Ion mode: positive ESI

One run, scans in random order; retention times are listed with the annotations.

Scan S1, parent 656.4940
[81.0699, 16] C6H9+
[87.0438, 4]
[95.0854, 4] C7H11+
[97.0646, 7] C6H9O+
[99.0803, 33] C6H11O+
[101.0593, 4] C5H9O2+
[101.0959, 11] C6H13O+
[115.0752, 36] C6H11O2+
[117.0907, 15] C6H13O2+
[157.1221, 100] C9H17O2+
[175.1327, 7] C9H19O3+
[215.1636, 10] C12H23O3+
[233.1740, 4]
[447.3459, 4]
-> Likely formula C33H66O11 ([M+NH4]+, ion C33H70NO11+). (p = 0.93). Retention time: 10.5 min.
Ranked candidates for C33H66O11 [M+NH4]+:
- C=CCOCC(C)OCC(C)OCC(C)OCC(C)OCC(C)OCC(C)OCC(C)OCC(C)OCC(C)OCC(C)O (in silico): 7%
- C=CCOC(C)COC(C)COC(C)COC(C)COC(C)COC(C)COC(C)COC(C)COC(C)COC(C)CO (in silico): 4%
- none of these: 89%

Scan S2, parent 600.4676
[85.1011, 17] C6H13+
[87.0439, 7] C4H7O2+
[89.0596, 100] C4H9O2+
[97.1010, 5] C7H13+
[99.1166, 3]
[109.1011, 3]
[111.1165, 4] C8H15+
[117.0908, 10] C6H13O2+
[133.0857, 62]
[177.1118, 20] C8H17O4+
[221.1372, 3]
[257.2471, 7] C16H33O2+
[301.2726, 5] C18H37O3+
[583.4402, 8] C30H63O10+ loss of NH3
-> Likely formula C30H62O10 ([M+NH4]+, ion C30H66NO10+). Class: Organooxygen compounds. (p = 0.96). Retention time: 10.8 min.
Ranked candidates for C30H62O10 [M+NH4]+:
- CCCCCCCCCCOCC(C)OCC(C)OCCOCCOCCOCCOCCOCCOCCO: 51%
- Polidocanol, CCCCCCCCCCCCOCCOCCOCCOCCOCCOCCOCCOCCOCCO: 3%
- none of these: 46%

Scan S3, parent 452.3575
[81.0699, 14] C6H9+
[85.1011, 33] C6H13+
[87.0439, 18] C4H7O2+
[89.0596, 33] C4H9O2+
[95.0853, 16] C7H11+
[103.0388, 100] C4H7O3+
[103.0751, 55] C5H11O2+
[109.1010, 14] C8H13+
[121.0857, 23]
[131.0700, 20] C6H11O3+
[133.0856, 35]
[207.1221, 36] C9H19O5+
[235.1167, 19] C10H19O6+
[253.1275, 41] C10H21O7+
-> Likely formula C23H46O7 ([M+NH4]+, ion C23H50NO7+). (p = 0.95). Retention time: 10.8 min.
Ranked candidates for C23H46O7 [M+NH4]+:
- CCCCCCCCCCCCCOC(=O)COCCOCCOCCOCCO: 42%
- CCCCCCCCCCCCCOCCOCCOCCOCCOCC(=O)O: 5%
- none of these: 53%

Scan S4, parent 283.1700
[81.0699, 32] C6H9+
[83.0856, 16] C6H11+
[93.0697, 19] C7H9+
[95.0854, 43] C7H11+
[107.0854, 22] C8H11+
[109.1010, 40] C8H13+
[121.1010, 28]
[123.1166, 31] C9H15+
[135.1166, 24] C10H15+
[137.1323, 17] C10H17+
[149.1322, 19] C11H17+
[233.2259, 16]
[268.1448, 29] C18H20O2+•
[283.1688, 100] C19H23O2+ precursor
-> Ion formula C19H23O2+; adduct and structure open. (p = 0.91). Retention time: 10.6 min.

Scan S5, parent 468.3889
[83.0855, 10] C6H11+
[85.1011, 100] C6H13+
[89.0596, 87]
[95.0853, 11] C7H11+
[99.1166, 11] C7H15+
[117.0907, 17] C6H13O2+
[133.0856, 50]
[141.1634, 17] C10H21+
[143.0699, 22] C7H11O3+
[177.1118, 25]
[195.1222, 31] C8H19O5+
[253.1637, 16] C11H25O6+
[283.1740, 15] C12H27O7+
[433.2895, 15]
-> Likely formula C24H50O7 ([M+NH4]+, ion C24H54NO7+). Class: Organooxygen compounds. (p = 0.96). Retention time: 10.8 min.
Ranked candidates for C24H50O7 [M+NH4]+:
- CCCCCCCCCCOCC(C)OCC(C)OCCOCCOCCOCCO (in silico): 15%
- none of these: 85%

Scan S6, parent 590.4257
[85.1011, 9] C6H13+
[87.0439, 6] C4H7O2+
[89.0595, 46]
[121.0645, 38] C8H9O+
[133.0856, 34]
[147.0801, 11] C10H11O+
[149.0958, 100] C10H13O+
[165.0906, 9] C10H13O2+
[177.1119, 10]
[189.1269, 5] C13H17O+
[207.1375, 17] C13H19O2+
[247.2049, 10] C17H27O+
[291.2309, 19] C19H31O2+
[573.3986, 7] C31H57O9+ loss of NH3
-> Ion formula probably C31H60NO9+. (p = 0.71). Retention time: 10.6 min.
Ranked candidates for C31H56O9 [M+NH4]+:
- CCCCCCCCCc1ccc(OCCOCCOCCOCCOCCOCCOCCOCCO)cc1: 27%
- CCCCCCCCCc1ccccc1OCCOCCOCCOCCOCCOCCOCCOCCO: 5%
- CCCCCCC(C)(C)c1ccc(OCCOCCOCCOCCOCCOCCOCCOCCO)cc1: 4%
- none of these: 64%

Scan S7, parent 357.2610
[81.0699, 10] C6H9+
[93.0698, 6] C7H9+
[95.0854, 16] C7H11+
[107.0854, 8] C8H11+
[109.1010, 13] C8H13+
[121.1009, 7]
[123.1166, 9] C9H15+
[133.1011, 6]
[135.1166, 6] C10H15+
[325.1793, 8]
[339.1949, 15]
[339.2330, 13]
[339.2711, 6]
[357.2595, 100] C18H38NaO5+ precursor
-> Likely formula C18H38O5 ([M+Na]+, ion C18H38NaO5+). Class: Organooxygen compounds. Another ion of the same compound would help confirm this. (p = 0.91). Retention time: 10.3 min.

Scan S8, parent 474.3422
[91.0538, 2]
[93.0697, 2]
[107.0489, 2]
[109.0646, 2]
[117.0908, 3]
[121.0645, 28] C8H9O+
[121.1008, 1]
[133.0644, 2]
[147.0801, 5] C10H11O+
[149.0958, 100] C10H13O+
[165.0907, 2]
[189.1269, 4] C13H17O+
[191.1425, 3]
[207.1375, 17] C13H19O2+
-> Precursor ion composition C25H48NO7+; no structure assigned. Retention time: 10.3 min.

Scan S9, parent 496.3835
[81.0699, 14] C6H9+
[85.1012, 26] C6H13+
[87.0440, 21] C4H7O2+
[89.0596, 39] C4H9O2+
[95.0853, 23] C7H11+
[103.0388, 100] C4H7O3+
[103.0752, 22] C5H11O2+
[107.0854, 18] C8H11+
[109.1011, 19] C8H13+
[121.1010, 16]
[131.0700, 16] C6H11O3+
[133.0856, 24]
[147.1013, 15] C7H15O3+
[297.1534, 27] C12H25O8+
-> Likely formula C25H50O8 ([M+NH4]+, ion C25H54NO8+). Class: Carboxylic acids and derivatives. (p = 0.93). Retention time: 10.8 min.
Ranked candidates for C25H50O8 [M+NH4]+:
- CCCCCCCCCCCCCOCCOCCOCCOCCOCCOCC(=O)O: 28%
- none of these: 72%

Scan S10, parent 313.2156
[81.0699, 22] C6H9+
[83.0856, 18] C6H11+
[95.0854, 26] C7H11+
[97.1012, 15] C7H13+
[109.1010, 20] C8H13+
[111.1166, 10] C8H15+
[123.1165, 16] C9H15+
[137.1321, 15] C10H17+
[159.1166, 11] C12H15+
[175.1143, 9]
[211.1477, 17] C16H19+
[253.1946, 100] C19H25+ loss of C2H4O2
[281.1902, 9] C20H25O+ loss of CH4O
[313.2156, 36] C21H29O2+ precursor
-> Ion formula probably C21H29O2+. Another ion of the same compound would help confirm this. (p = 0.89). Retention time: 11.0 min.

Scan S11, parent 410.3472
[85.1011, 75] C6H13+
[89.0596, 100]
[99.1166, 7] C7H15+
[107.0701, 4]
[133.0856, 62]
[141.1635, 7] C10H21+
[149.0231, 20]
[151.0963, 7] C6H15O4+
[177.1118, 22]
[195.1223, 48] C8H19O5+
[239.1485, 39] C10H23O6+
[253.1640, 20] C11H25O6+
[392.2628, 5]
[393.3207, 13] C21H45O6+ loss of NH3
-> Likely formula C21H44O6 ([M+NH4]+, ion C21H48NO6+). Class: Organooxygen compounds. (p = 0.97). Retention time: 10.6 min.
Ranked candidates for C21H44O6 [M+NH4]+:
- 2-[2-[2-[2-(2-undecoxyethoxy)ethoxy]ethoxy]ethoxy]ethanol, CCCCCCCCCCCOCCOCCOCCOCCOCCO: 11%
- CCCCCCCCCCOCC(C)OCCOCCOCCOCCO (in silico): 6%
- CCCCCCCCCCOCCCOCCOCCOCCOCCO (in silico): 5%
- none of these: 78%

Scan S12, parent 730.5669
[97.1011, 4] C7H13+
[99.0803, 3]
[101.0960, 10] C6H13O+
[115.0754, 5] C6H11O2+
[115.1116, 61] C7H15O+
[117.0909, 41] C6H13O2+
[159.1377, 3]
[173.1534, 100] C10H21O2+
[175.1327, 8] C9H19O3+
[184.0730, 3]
[231.1952, 11] C13H27O3+
[233.1749, 4]
[447.3458, 8]
[730.5627, 15] C37H80NO12+ precursor
-> Likely formula C37H76O12 ([M+NH4]+, ion C37H80NO12+). Class: Organooxygen compounds. (p = 0.91). Retention time: 11.0 min.
Ranked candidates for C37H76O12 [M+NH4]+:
- CCCCOCC(C)OCC(C)OCC(C)OCC(C)OCC(C)OCC(C)OCC(C)OCC(C)OCC(C)OCC(C)OCC(C)O: 38%
- CCCCOC(C)COC(C)COC(C)COC(C)COC(C)COC(C)COC(C)COC(C)COC(C)COC(C)COC(C)CO: 13%
- CCCCOCCCOCCCOCCCOCCCOCCCOCCCOCCCOCCCOCCCOCCCOCCCO: 3%
- none of these: 46%

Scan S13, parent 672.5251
[97.1010, 4] C7H13+
[99.0802, 2]
[101.0960, 11] C6H13O+
[115.0752, 4]
[115.1116, 62] C7H15O+
[117.0908, 38] C6H13O2+
[159.1378, 3]
[173.1534, 100] C10H21O2+
[175.1325, 7] C9H19O3+
[231.1950, 10] C13H27O3+
[233.1740, 3]
[251.1850, 1]
[447.3461, 5]
[448.3490, 2]
-> Likely formula C34H70O11 ([M+NH4]+, ion C34H74NO11+). Class: Organooxygen compounds. (p = 0.95). Retention time: 10.9 min.
Ranked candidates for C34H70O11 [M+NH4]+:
- CCCCOC(C)COC(C)COC(C)COC(C)COC(C)COC(C)COC(C)COC(C)COC(C)COC(C)CO: 15%
- CCCCOCC(C)OCC(C)OCC(C)OCC(C)OCC(C)OCC(C)OCC(C)OCC(C)OCC(C)OCC(C)O (in silico): 12%
- none of these: 73%

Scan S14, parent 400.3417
[81.0699, 7] C6H9+
[83.0855, 5] C6H11+
[85.0284, 100] C4H5O2+
[95.0853, 9] C7H11+
[109.1010, 8] C8H13+
[121.1009, 6]
[123.1166, 6] C9H15+
[311.2935, 17] C20H39O2+ loss of C3H7NO2
[333.2421, 5]
[341.2684, 7] C20H37O4+ loss of C3H9N
[365.2494, 6]
[382.2802, 8]
[383.2608, 8]
[400.3401, 54] C23H46NO4+ precursor
-> acylcarnitine; CAR 16:0; C23H45NO4; [M+H]+. Retention time: 10.7 min.

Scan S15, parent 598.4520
[81.0699, 18] C6H9+
[85.1011, 21] C6H13+
[89.0597, 20] C4H9O2+
[95.0854, 30] C7H11+
[103.0389, 37] C4H7O3+
[107.0854, 23] C8H11+
[109.1009, 25] C8H13+
[117.0545, 51] C5H9O3+
[117.0909, 50] C6H13O2+
[119.0854, 21] C9H11+
[121.1010, 16]
[131.1064, 19] C7H15O2+
[133.1010, 17]
[255.2313, 100] C16H31O2+
-> Likely formula C30H60O10 ([M+NH4]+, ion C30H64NO10+). (p = 0.98). Retention time: 11.0 min.

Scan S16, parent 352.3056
[85.1011, 15] C6H13+
[89.0595, 90]
[107.0700, 8] C4H11O3+
[130.0859, 1]
[133.0856, 54]
[151.0962, 10] C6H15O4+
[177.1118, 11]
[195.1222, 100] C8H19O5+
[301.2154, 2]
[317.2471, 1]
[335.2789, 13] C18H39O5+ loss of NH3
-> Likely formula C18H38O5 ([M+NH4]+, ion C18H42NO5+). Class: Organooxygen compounds. (p = 0.98). Retention time: 10.3 min.
Ranked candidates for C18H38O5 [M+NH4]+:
- 2-[2-[2-(2-decoxyethoxy)ethoxy]ethoxy]ethanol, CCCCCCCCCCOCCOCCOCCOCCO: 37%
- 2-[2-[2-[2-(8-methylnonoxy)ethoxy]ethoxy]ethoxy]ethanol, CC(C)CCCCCCCOCCOCCOCCOCCO: 5%
- none of these: 58%

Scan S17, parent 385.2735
[81.0699, 40] C6H9+
[95.0854, 56] C7H11+
[107.0853, 41] C8H11+
[109.1010, 39] C8H13+
[121.1010, 37]
[125.0959, 30] C8H13O+
[135.1166, 28] C10H15+
[139.0751, 28] C8H11O2+
[147.1166, 45] C11H15+
[159.1168, 29] C12H15+
[173.1324, 35] C13H17+
[219.1376, 100] C14H19O2+
[367.2624, 53] C25H35O2+ loss of H2O
[385.2707, 73] C25H37O3+ precursor
-> Ion formula C25H37O3+; adduct and structure open. (p = 1.00). Retention time: 11.0 min.

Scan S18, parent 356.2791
[81.0699, 4]
[89.0596, 21]
[93.0697, 7] C7H9+
[95.0854, 5] C7H11+
[109.1009, 4]
[121.0645, 54] C8H9O+
[133.0857, 16]
[139.0750, 6] C8H11O2+
[147.0801, 4]
[165.0907, 43] C10H13O2+
[209.1168, 4]
[227.1274, 100] C12H19O4+
[303.2314, 5] C20H31O2+ loss of 2 H2O + NH3
[321.2430, 5]
-> Likely formula C20H34O4 ([M+NH4]+, ion C20H38NO4+). (p = 0.95). Retention time: 10.4 min.
Ranked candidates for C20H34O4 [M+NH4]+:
- CC(C)(C)CC(C)(C)c1ccc(OCCOCCOCCO)cc1: 49%
- none of these: 51%

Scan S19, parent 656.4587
[86.0964, 20] C5H12N+
[95.0853, 16] C7H11+
[100.1119, 100] C6H14N+
[105.0697, 15] C8H9+
[117.0907, 18] C6H13O2+
[121.1009, 15]
[228.1595, 17] C12H22NO3+
[259.1689, 32] C17H23O2+
[260.1726, 25]
[285.2169, 14] C15H29N2O3+
[299.2321, 26] C16H31N2O3+
[327.2275, 38] C17H31N2O4+
[611.4373, 56] C32H59N4O7+ loss of CH3NO
[639.4337, 35] C33H59N4O8+ loss of NH3
-> Likely formula C33H58N4O8 ([M+NH4]+, ion C33H62N5O8+). Class: Peptidomimetics. (p = 0.99). Retention time: 11.0 min.
Ranked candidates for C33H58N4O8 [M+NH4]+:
- CC(C)CC1NC(=O)C(C(C)C)NC(=O)CC(C)COC(=O)C(CC(C)C)N(C)C(=O)C(C(C)C)NC(=O)C(C(C)C)OC1=O: 11%
- Sporidesmolide-I, CC(C)CC1N=C(O)C(C(C)C)N=C(O)C(C(C)C)OC(=O)C(CC(C)C)N(C)C(=O)C(C(C)C)N=C(O)C(C(C)C)OC1=O: 6%
- none of these: 83%

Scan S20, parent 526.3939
[85.1011, 47] C6H13+
[87.0439, 15] C4H7O2+
[89.0596, 100] C4H9O2+
[95.0853, 12] C7H11+
[103.0388, 18] C4H7O3+
[109.1010, 11] C8H13+
[115.1115, 13] C7H15O+
[117.0906, 14] C6H13O2+
[133.0856, 79]
[173.1532, 25] C10H21O2+
[177.1120, 23] C8H17O4+
[227.2003, 23] C14H27O2+
[327.2006, 20] C14H31O8+
[509.4034, 22]
-> Likely formula C26H52O9 ([M+NH4]+, ion C26H56NO9+). (p = 0.91). Retention time: 10.8 min.
Ranked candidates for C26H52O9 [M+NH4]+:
- CCCCCCCCCCCCOCCOCCOCCOCCOCCOCCOCC(=O)O: 18%
- none of these: 82%

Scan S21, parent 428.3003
[85.1011, 26] C6H13+
[87.0439, 100] C4H7O2+
[103.0387, 49] C4H7O3+
[121.0645, 30] C8H9O+
[133.0645, 21] C9H9O+
[135.0801, 36] C9H11O+
[149.0959, 13] C10H13O+
[153.0907, 28] C9H13O2+
[159.0802, 14] C11H11O+
[161.0958, 17] C11H13O+
[165.0907, 23] C10H13O2+
[221.1169, 64] C13H17O3+
[239.1272, 20] C13H19O4+
[285.1323, 38] C14H21O6+
-> Ion formula C23H42NO6+; adduct and structure open. (p = 0.98). Retention time: 10.6 min.

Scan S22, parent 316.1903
[95.0854, 3]
[109.1010, 2]
[159.1164, 3]
[191.1063, 4] C12H15O2+
[211.1479, 5] C16H19+
[227.1299, 3]
[228.1379, 25] C15H18NO+ loss of C4H8O2
[253.1945, 18]
[256.1690, 5] C17H22NO+ loss of C2H4O2
[266.1533, 6] C18H20NO+ loss of CH6O2
[284.1637, 100] C18H22NO2+ loss of CH4O
[298.1834, 4]
[299.1994, 11]
[316.1903, 28] C19H26NO3+ precursor
-> Likely formula C19H25NO3 ([M+H]+, ion C19H26NO3+). (p = 0.89). Retention time: 10.4 min.

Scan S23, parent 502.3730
[89.0596, 100]
[95.0854, 38] C7H11+
[107.0854, 29] C8H11+
[109.1009, 31] C8H13+
[121.0645, 80] C8H9O+
[121.1009, 27]
[133.0856, 65]
[135.0801, 34] C9H11O+
[165.0907, 51] C10H13O2+
[291.2316, 34]
[359.2056, 44] C18H31O7+
[444.3377, 28]
[449.3063, 25]
[467.3214, 30]
-> Ion formula C27H52NO7+; adduct and structure open. (p = 1.00). Retention time: 10.8 min.

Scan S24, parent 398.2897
[85.1011, 14] C6H13+
[87.0440, 1]
[105.0697, 3]
[117.0544, 100] C5H9O3+
[121.0646, 8] C8H9O+
[121.1010, 2]
[133.0646, 6] C9H9O+
[135.0802, 4]
[149.0598, 2]
[149.0959, 12] C10H13O+
[165.0908, 3]
[177.0907, 12] C11H13O2+
[247.2052, 2]
[255.1222, 36] C13H19O5+
-> Ion formula C22H40NO5+; adduct and structure open. Class: Phenol ethers. (p = 1.00). Retention time: 11.0 min.

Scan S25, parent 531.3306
[81.0699, 17] C6H9+
[83.0127, 15] C4H3O2+
[95.0854, 26] C7H11+
[107.0853, 15] C8H11+
[109.1011, 17] C8H13+
[119.0854, 16] C9H11+
[121.1011, 13]
[137.0959, 29] C9H13O+
[163.0751, 19] C10H11O2+
[317.2106, 100] C20H29O3+
[343.1896, 83] C21H27O4+
[361.1996, 17] C21H29O5+
[457.2939, 32] C28H41O5+ loss of C3H6O2
[499.3031, 14] C30H43O6+ loss of CH4O
-> Ion formula C31H47O7+; adduct and structure open. (p = 0.94). Retention time: 10.6 min.

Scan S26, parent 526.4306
[85.1011, 30] C6H13+
[89.0596, 100]
[95.0853, 5] C7H11+
[97.1010, 5] C7H13+
[111.1166, 5] C8H15+
[117.0907, 5] C6H13O2+
[133.0856, 81]
[177.1118, 23]
[221.1377, 5]
[227.2001, 7] C14H27O2+
[239.1482, 4] C10H23O6+
[283.1733, 5]
[327.2005, 22] C14H31O8+
[509.4036, 19] C27H57O8+ loss of NH3
-> Likely formula C27H56O8 ([M+NH4]+, ion C27H60NO8+). Class: Organooxygen compounds. (p = 0.95). Retention time: 10.8 min.
Ranked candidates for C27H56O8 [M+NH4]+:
- CCCCCCCCCCCCCOCCOCCOCCOCCOCCOCCOCCO: 19%
- CCCCCCCCCCCC(C)OCCOCCOCCOCCOCCOCCOCCO (in silico): 10%
- none of these: 71%

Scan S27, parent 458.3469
[85.1012, 14] C6H13+
[89.0596, 86]
[93.0697, 19] C7H9+
[95.0853, 22] C7H11+
[109.1011, 19] C8H13+
[121.0646, 100] C8H9O+
[133.0857, 68]
[135.0801, 22] C9H11O+
[165.0908, 59] C10H13O2+
[209.1164, 23] C12H17O3+
[291.2310, 18]
[315.1795, 96] C16H27O6+
[423.2943, 17]
[441.3183, 24]
-> Ion formula C25H48NO6+; adduct and structure open. Class: Benzene and substituted derivatives. (p = 1.00). Retention time: 10.8 min.

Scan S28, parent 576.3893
[79.0543, 4] C6H7+
[81.0699, 3] C6H9+
[91.0541, 5] C7H7+
[93.0697, 4] C7H9+
[95.0853, 2] C7H11+
[104.1068, 14] C5H14NO+
[105.0697, 3] C8H9+
[117.0696, 2] C9H9+
[119.0854, 2] C9H11+
[131.0853, 2] C10H11+
[132.1016, 3] C6H14NO2+
[192.1226, 10] C8H18NO4+
[248.1487, 2] C11H22NO5+
[576.3887, 100] C33H54NO7+ precursor
-> Ion formula C33H54NO7+; adduct and structure open. (p = 0.99). Retention time: 10.4 min.

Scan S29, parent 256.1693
[144.0804, 2]
[172.1117, 11] C12H14N+ loss of C5H8O
[184.1117, 2]
[186.1272, 5] C13H16N+ loss of C4H6O
[212.1429, 5] C15H18N+ loss of C2H4O
[214.1586, 100] C15H20N+ loss of C2H2O
[226.1587, 1]
[254.1897, 3]
[256.1689, 95] C17H22NO+ precursor
-> Ion formula C17H22NO+; adduct and structure open. (p = 0.99). Retention time: 10.5 min.

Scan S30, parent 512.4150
[81.0699, 2]
[85.1011, 6] C6H13+
[87.0440, 3]
[89.0596, 100] C4H9O2+
[95.0854, 3]
[107.0852, 3]
[109.1011, 3]
[133.0856, 82]
[177.1119, 22] C8H17O4+
[221.1376, 3]
[239.1481, 4] C10H23O6+
[283.1745, 5] C12H27O7+
[327.2006, 51] C14H31O8+
[495.3844, 3]
-> Likely formula C26H54O8 ([M+NH4]+, ion C26H58NO8+). (p = 0.94). Retention time: 10.6 min.
Ranked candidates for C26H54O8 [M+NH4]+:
- Dodecylheptaglycol, CCCCCCCCCCCCOCCOCCOCCOCCOCCOCCOCCO: 30%
- CCCCCCCCCCC(C)OCCOCCOCCOCCOCCOCCOCCO (in silico): 5%
- none of these: 65%

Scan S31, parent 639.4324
[86.0964, 20] C5H12N+
[100.1119, 100] C6H14N+
[140.1431, 3]
[146.1173, 4] C7H16NO2+
[154.1223, 3]
[172.1329, 5] C9H18NO2+
[228.1591, 16] C12H22NO3+
[285.2164, 12] C15H29N2O3+
[299.2319, 24] C16H31N2O3+
[327.2270, 26] C17H31N2O4+
[440.3112, 4] C23H42N3O5+
[458.3215, 7] C23H44N3O6+
[611.4369, 35] C32H59N4O7+ loss of CO
[639.4334, 11] C33H59N4O8+ precursor
-> Likely formula C33H58N4O8 ([M+H]+, ion C33H59N4O8+). Class: Peptidomimetics. (p = 1.00). Retention time: 10.9 min.
Ranked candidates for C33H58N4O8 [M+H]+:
- Sporidesmolide-I, CC(C)CC1N=C(O)C(C(C)C)N=C(O)C(C(C)C)OC(=O)C(CC(C)C)N(C)C(=O)C(C(C)C)N=C(O)C(C(C)C)OC1=O: 30%
- CC(C)CC1NC(=O)C(C(C)C)NC(=O)CC(C)COC(=O)C(CC(C)C)N(C)C(=O)C(C(C)C)NC(=O)C(C(C)C)OC1=O: 15%
- none of these: 55%

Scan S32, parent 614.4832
[85.1011, 5] C6H13+
[89.0596, 20] C4H9O2+
[97.1009, 4]
[101.0959, 12] C6H13O+
[115.1116, 54] C7H15O+
[117.0908, 37] C6H13O2+
[133.0856, 14]
[173.1533, 100] C10H21O2+
[175.1326, 8] C9H19O3+
[177.1117, 4] C8H17O4+
[227.2001, 6] C14H27O2+
[231.1949, 11] C13H27O3+
[233.1742, 5] C12H25O4+
[447.3463, 6]
-> Likely formula C31H64O10 ([M+NH4]+, ion C31H68NO10+). (p = 0.97). Retention time: 10.7 min.
Ranked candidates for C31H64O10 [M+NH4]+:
- CCCCOCC(C)OCC(C)OCC(C)OCC(C)OCC(C)OCC(C)OCC(C)OCC(C)OCC(C)O: 43%
- CCCCOC(C)COC(C)COC(C)COC(C)COC(C)COC(C)COC(C)COC(C)COC(C)CO: 14%
- none of these: 43%
